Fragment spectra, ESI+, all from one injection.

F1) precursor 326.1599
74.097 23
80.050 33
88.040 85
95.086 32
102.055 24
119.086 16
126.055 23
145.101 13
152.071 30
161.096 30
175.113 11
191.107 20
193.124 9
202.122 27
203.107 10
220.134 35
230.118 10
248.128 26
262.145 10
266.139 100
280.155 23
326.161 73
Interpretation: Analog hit: 3-Pyrrolidineacetic acid, 2-carboxy-4-[(1Z,3E,5R)-5-carboxy-1-methyl-1,3-hexadien-1-yl]-, (2S,3S,4S)- | CC(=CC=CC(C)C(=O)O)C1CNC(C(=O)O)C1CC(=O)O | [M+H]+ | delta +14.0157 | +CH2. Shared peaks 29, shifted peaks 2. So [M+H]+ of C16H23NO6. Suggests one more CH2 (methylated form or homolog). The link is tentative. Elutes at 145 s.
Assigned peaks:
- 80.050 C5H6N+
- 88.040 C3H6NO2+
- 95.086 C7H11+
- 102.055 C4H8NO2+
- 119.086 C9H11+
- 126.055 C6H8NO2+
- 145.101 C11H13+
- 152.071 C8H10NO2+
- 161.096 C11H13O+
- 175.113 C12H15O+
- 191.107 C12H15O2+
- 193.124 C12H17O2+
- 202.122 C13H16NO+
- 203.107 C13H15O2+
- 220.134 C13H18NO2+
- 230.118 C14H16NO2+
- 248.128 C14H18NO3+
- 262.145 C15H20NO3+
- 266.139 C14H20NO4+
- 280.155 C15H22NO4+
- 326.161 precursor

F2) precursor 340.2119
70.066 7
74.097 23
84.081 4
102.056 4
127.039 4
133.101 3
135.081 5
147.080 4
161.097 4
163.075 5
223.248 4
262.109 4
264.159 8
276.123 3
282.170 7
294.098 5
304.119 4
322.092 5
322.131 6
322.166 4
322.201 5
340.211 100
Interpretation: Composition C18H30NO5+; not identified further. Confidence 0.96. Elutes at 143 s.
Assigned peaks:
- 70.066 C4H8N+
- 74.097 C4H12N+
- 84.081 C5H10N+
- 102.056 C4H8NO2+
- 127.039 C6H7O3+
- 133.101 C10H13+
- 135.081 C9H11O+
- 147.080 C10H11O+
- 161.097 C11H13O+
- 163.075 C10H11O2+
- 264.159 C15H22NO3+
- 322.201 C18H28NO4+
- 340.211 precursor

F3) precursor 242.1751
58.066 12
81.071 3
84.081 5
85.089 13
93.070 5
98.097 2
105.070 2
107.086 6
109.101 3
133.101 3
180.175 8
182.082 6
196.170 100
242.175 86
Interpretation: C13H24NO3+; most likely C13H23NO3 as [M+H]+. No structure assigned. Confidence 0.83. Elutes at 154 s.
Assigned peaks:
- 58.066 C3H8N+
- 84.081 C5H10N+
- 93.070 C7H9+
- 107.086 C8H11+
- 180.175 C12H22N+
- 196.170 C12H22NO+
- 242.175 precursor

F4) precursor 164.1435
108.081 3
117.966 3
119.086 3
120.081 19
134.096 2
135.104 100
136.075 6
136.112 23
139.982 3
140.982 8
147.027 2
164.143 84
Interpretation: C11H18N+; most likely C11H17N as [M+H]+. No structure assigned. Class: Benzene and substituted derivatives. Confidence 0.95. Elutes at 156 s.
Assigned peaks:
- 120.081 C8H10N+
- 135.104 C9H13N+•
- 136.112 C9H14N+
- 164.143 precursor
Chance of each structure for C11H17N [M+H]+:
- N,N-diethyl-3-methylaniline, CCN(CC)c1cccc(C)c1, p=48%
- N,N-diethyl-4-methylaniline, CCN(CC)c1ccc(C)cc1, p=4%
- something else, p=48%

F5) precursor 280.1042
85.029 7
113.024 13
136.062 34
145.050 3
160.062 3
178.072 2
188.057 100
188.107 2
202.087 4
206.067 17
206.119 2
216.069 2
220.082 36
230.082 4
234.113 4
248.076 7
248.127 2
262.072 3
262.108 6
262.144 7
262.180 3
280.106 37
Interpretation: C11H14N5O4+; most likely C11H13N5O4 as [M+H]+. No structure assigned. Class: Carboxylic acids and derivatives. Confidence 0.96. Elutes at 141 s.
Assigned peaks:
- 85.029 C4H5O2+
- 113.024 C5H5O3+
- 136.062 C5H6N5+
- 188.057 C8H6N5O+
- 206.067 C8H8N5O2+
- 280.106 precursor
Chance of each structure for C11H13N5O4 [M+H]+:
- COC(=O)CC(Nc1ncnc2nc[nH]c12)C(=O)OC (in silico), p=17%
- something else, p=83%

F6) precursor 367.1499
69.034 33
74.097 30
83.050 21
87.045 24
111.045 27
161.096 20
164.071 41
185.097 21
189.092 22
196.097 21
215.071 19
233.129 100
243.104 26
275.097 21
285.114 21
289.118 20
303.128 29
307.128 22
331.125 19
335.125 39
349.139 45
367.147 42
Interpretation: Best ion formula, uncertain: C17H23N2O7+. Confidence 0.63. Elutes at 156 s.
Assigned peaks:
- 69.034 C4H5O+
- 74.097 C4H12N+
- 83.050 C5H7O+
- 87.045 C4H7O2+
- 111.045 C6H7O2+
- 161.096 C11H13O+
- 164.071 C9H10NO2+
- 185.097 C13H13O+
- 189.092 C12H13O2+
- 196.097 C10H14NO3+
- 215.071 C13H11O3+
- 233.129 C13H17N2O2+
- 289.118 C15H17N2O4+
- 335.125 C16H19N2O6+
- 349.139 C17H21N2O6+
- 367.147 precursor

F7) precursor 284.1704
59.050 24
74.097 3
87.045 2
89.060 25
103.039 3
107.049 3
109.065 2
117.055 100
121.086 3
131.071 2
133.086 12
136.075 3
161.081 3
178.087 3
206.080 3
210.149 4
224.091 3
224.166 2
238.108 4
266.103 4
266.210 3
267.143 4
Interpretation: C11H26NO7+; most likely C11H22O7 as [M+NH4]+. No structure assigned. Class: Carboxylic acids and derivatives. Confidence 0.97. Elutes at 153 s.
Assigned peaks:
- 59.050 C3H7O+
- 89.060 C4H9O2+
- 117.055 C5H9O3+
- 133.086 C6H13O3+
Chance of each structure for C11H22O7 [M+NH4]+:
- COC(=O)COCCOCCOCCOCCO, p=19%
- something else, p=81%

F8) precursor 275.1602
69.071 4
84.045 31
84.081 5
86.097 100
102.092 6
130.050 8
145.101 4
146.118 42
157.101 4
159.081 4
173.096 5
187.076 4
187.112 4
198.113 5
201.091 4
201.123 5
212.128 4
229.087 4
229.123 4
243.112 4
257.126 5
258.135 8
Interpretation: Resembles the [M+H]+ spectrum of gamma-Glutamylleucine (CC(C)CC(NC(=O)CCC(N)C(=O)O)C(=O)O, m/z 261.1445); the precursor differs by +CH2. 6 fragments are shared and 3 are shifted. So [M+H]+ of C12H22N2O5. The formula is firmer than the structure. Elutes at 170 s.
Assigned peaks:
- 84.045 C4H6NO+
- 86.097 C5H12N+
- 130.050 C5H8NO3+
- 146.118 C7H16NO2+
- 198.113 C10H16NO3+
- 212.128 C11H18NO3+
- 258.135 C12H20NO5+

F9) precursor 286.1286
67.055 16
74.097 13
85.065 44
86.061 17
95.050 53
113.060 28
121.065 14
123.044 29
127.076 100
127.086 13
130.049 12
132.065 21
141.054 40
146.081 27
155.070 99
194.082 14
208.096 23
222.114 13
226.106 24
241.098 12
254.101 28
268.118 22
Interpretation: C13H20NO6+; most likely C13H19NO6 as [M+H]+. No structure assigned. Class: Carboxylic acids and derivatives. Confidence 0.94. Elutes at 166 s.
Assigned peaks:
- 67.055 C5H7+
- 74.097 C4H12N+
- 85.065 C5H9O+
- 86.061 C4H8NO+
- 95.050 C6H7O+
- 113.060 C6H9O2+
- 121.065 C8H9O+
- 123.044 C7H7O2+
- 127.076 C7H11O2+
- 130.049 C5H8NO3+
- 132.065 C5H10NO3+
- 141.054 C7H9O3+
- 146.081 C6H12NO3+
- 155.070 C8H11O3+
- 194.082 C10H12NO3+
- 222.114 C12H16NO3+
- 268.118 C13H18NO5+

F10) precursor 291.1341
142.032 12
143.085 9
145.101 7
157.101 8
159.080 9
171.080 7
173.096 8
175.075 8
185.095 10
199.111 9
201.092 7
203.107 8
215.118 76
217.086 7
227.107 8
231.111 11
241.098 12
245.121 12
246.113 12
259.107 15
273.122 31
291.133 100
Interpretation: Composition C15H19N2O4+; not identified further. Confidence 0.99. Elutes at 174 s.
Assigned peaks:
- 143.085 C11H11+
- 145.101 C11H13+
- 157.101 C12H13+
- 159.080 C11H11O+
- 171.080 C12H11O+
- 173.096 C12H13O+
- 175.075 C11H11O2+
- 201.092 C13H13O2+
- 203.107 C13H15O2+
- 215.118 C13H15N2O+
- 217.086 C13H13O3+
- 241.098 C14H13N2O2+
- 246.113 C14H16NO3+
- 291.133 precursor

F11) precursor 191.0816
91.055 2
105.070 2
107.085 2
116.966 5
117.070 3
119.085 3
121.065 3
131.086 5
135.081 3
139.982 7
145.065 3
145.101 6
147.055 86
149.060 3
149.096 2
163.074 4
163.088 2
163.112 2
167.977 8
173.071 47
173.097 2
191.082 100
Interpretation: Composition C10H11N2O2+; not identified further. Confidence 1.00. Elutes at 171 s.
Assigned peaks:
- 147.055 C8H7N2O+
- 173.071 C10H9N2O+
- 191.082 precursor

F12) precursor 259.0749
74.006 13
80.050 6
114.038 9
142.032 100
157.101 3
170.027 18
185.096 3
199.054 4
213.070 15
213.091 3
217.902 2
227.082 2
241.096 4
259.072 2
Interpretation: C10H15N2O4S+; most likely C10H14N2O4S as [M+H]+. No structure assigned. Class: Carboxylic acids and derivatives. Confidence 0.87. Elutes at 164 s.
Assigned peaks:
- 74.006 C2H4NS+
- 80.050 C5H6N+
- 114.038 C5H8NS+
- 142.032 C6H8NOS+
- 170.027 C7H8NO2S+
- 213.070 C9H13N2O2S+

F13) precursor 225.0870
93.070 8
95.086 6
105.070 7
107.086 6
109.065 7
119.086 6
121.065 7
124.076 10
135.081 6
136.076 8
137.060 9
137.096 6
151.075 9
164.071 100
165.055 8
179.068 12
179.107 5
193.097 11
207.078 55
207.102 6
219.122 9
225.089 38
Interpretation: C10H13N2O4+; most likely C10H12N2O4 as [M+H]+. No structure assigned. Confidence 0.79. Elutes at 146 s.
Assigned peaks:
- 93.070 C7H9+
- 95.086 C7H11+
- 105.070 C8H9+
- 107.086 C8H11+
- 109.065 C7H9O+
- 119.086 C9H11+
- 121.065 C8H9O+
- 124.076 C7H10NO+
- 135.081 C9H11O+
- 136.076 C8H10NO+
- 137.060 C8H9O2+
- 137.096 C9H13O+
- 151.075 C9H11O2+
- 164.071 C9H10NO2+
- 165.055 C9H9O3+
- 207.078 C10H11N2O3+
- 225.089 precursor

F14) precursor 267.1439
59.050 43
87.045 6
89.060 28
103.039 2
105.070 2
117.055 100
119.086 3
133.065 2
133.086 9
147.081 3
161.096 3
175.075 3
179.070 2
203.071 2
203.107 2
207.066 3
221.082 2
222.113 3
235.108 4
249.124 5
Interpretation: C11H23O7+; most likely C11H22O7 as [M+H]+. No structure assigned. Class: Carboxylic acids and derivatives. Confidence 1.00. Elutes at 152 s.
Assigned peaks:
- 59.050 C3H7O+
- 87.045 C4H7O2+
- 89.060 C4H9O2+
- 117.055 C5H9O3+
- 133.086 C6H13O3+

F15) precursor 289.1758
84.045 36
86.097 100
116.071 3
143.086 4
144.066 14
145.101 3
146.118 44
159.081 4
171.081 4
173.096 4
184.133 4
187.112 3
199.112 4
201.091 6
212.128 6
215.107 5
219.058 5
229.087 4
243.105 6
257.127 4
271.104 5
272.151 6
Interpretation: C13H25N2O5+; most likely C13H24N2O5 as [M+H]+. No structure assigned. Class: Carboxylic acids and derivatives. Confidence 0.92. Elutes at 170 s.
Assigned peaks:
- 84.045 C4H6NO+
- 86.097 C5H12N+
- 144.066 C6H10NO3+
- 146.118 C7H16NO2+
- 173.096 C12H13O+
- 184.133 C10H18NO2+
- 212.128 C11H18NO3+
- 272.151 C13H22NO5+

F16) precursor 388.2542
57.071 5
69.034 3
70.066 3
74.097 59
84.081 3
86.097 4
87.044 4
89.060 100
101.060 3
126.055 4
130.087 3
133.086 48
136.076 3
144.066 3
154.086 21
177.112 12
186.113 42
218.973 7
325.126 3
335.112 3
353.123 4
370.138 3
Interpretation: Composition C16H38NO9+; not identified further. Class: Organooxygen compounds. Confidence 0.91. Elutes at 172 s.
Assigned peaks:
- 57.071 C4H9+
- 87.044 C4H7O2+
- 89.060 C4H9O2+
- 133.086 C6H13O3+
- 154.086 C8H12NO2+
- 177.112 C8H17O4+
- 186.113 C9H16NO3+

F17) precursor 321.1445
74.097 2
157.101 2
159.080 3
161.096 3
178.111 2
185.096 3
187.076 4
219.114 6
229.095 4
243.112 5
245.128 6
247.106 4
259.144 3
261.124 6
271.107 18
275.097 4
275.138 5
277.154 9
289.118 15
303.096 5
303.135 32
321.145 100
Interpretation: Composition C16H21N2O5+; not identified further. Confidence 0.97. Elutes at 136 s.
Assigned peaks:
- 74.097 C4H12N+
- 157.101 C12H13+
- 159.080 C11H11O+
- 161.096 C11H13O+
- 185.096 C13H13O+
- 187.076 C12H11O2+
- 219.114 C12H15N2O2+
- 229.095 C10H15NO5+•
- 245.128 C14H17N2O2+
- 259.144 C15H19N2O2+
- 261.124 C14H17N2O3+
- 271.107 C15H15N2O3+
- 289.118 C15H17N2O4+
- 303.135 C16H19N2O4+
- 321.145 precursor

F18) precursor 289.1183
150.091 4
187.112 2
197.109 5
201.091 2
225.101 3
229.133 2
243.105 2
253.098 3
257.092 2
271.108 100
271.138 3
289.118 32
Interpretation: Composition C15H17N2O4+; not identified further. Confidence 0.99. Elutes at 160 s.
Assigned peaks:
- 150.091 C9H12NO+
- 271.108 C15H15N2O3+
- 289.118 precursor

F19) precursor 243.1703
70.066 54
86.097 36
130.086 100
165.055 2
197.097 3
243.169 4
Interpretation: C12H23N2O3+; most likely C12H22N2O3 as [M+H]+. No structure assigned. Class: Carboxylic acids and derivatives. Confidence 0.95. Elutes at 145 s.
Assigned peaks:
- 70.066 C4H8N+
- 86.097 C5H12N+
- 130.086 C6H12NO2+
- 243.169 precursor

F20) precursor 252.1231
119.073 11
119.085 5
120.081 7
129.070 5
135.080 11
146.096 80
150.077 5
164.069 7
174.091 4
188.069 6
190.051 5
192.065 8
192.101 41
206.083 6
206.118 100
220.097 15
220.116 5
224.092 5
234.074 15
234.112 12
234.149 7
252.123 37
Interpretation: C13H18NO4+; most likely C13H17NO4 as [M+H]+. No structure assigned. Class: Carboxylic acids and derivatives. Confidence 0.97. Elutes at 141 s.
Assigned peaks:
- 119.073 C8H9N+•
- 119.085 C9H11+
- 120.081 C8H10N+
- 129.070 C10H9+
- 135.080 C9H11O+
- 146.096 C10H12N+
- 150.077 C5H12NO4+
- 174.091 C11H12NO+
- 190.051 C10H8NO3+
- 192.065 C10H10NO3+
- 192.101 C11H14NO2+
- 206.118 C12H16NO2+
- 220.097 C12H14NO3+
- 224.092 C11H14NO4+
- 234.112 C13H16NO3+
- 252.123 precursor

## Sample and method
Source given for the study: environmental samples
MS platform: Q Exactive HF
Preparation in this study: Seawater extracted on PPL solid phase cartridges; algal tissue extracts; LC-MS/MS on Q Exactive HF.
Extract: PPL solid phase extraction
Material: seawater dissolved organic matter
Water position: Benthos
Setting: kelp forest site 1
Title: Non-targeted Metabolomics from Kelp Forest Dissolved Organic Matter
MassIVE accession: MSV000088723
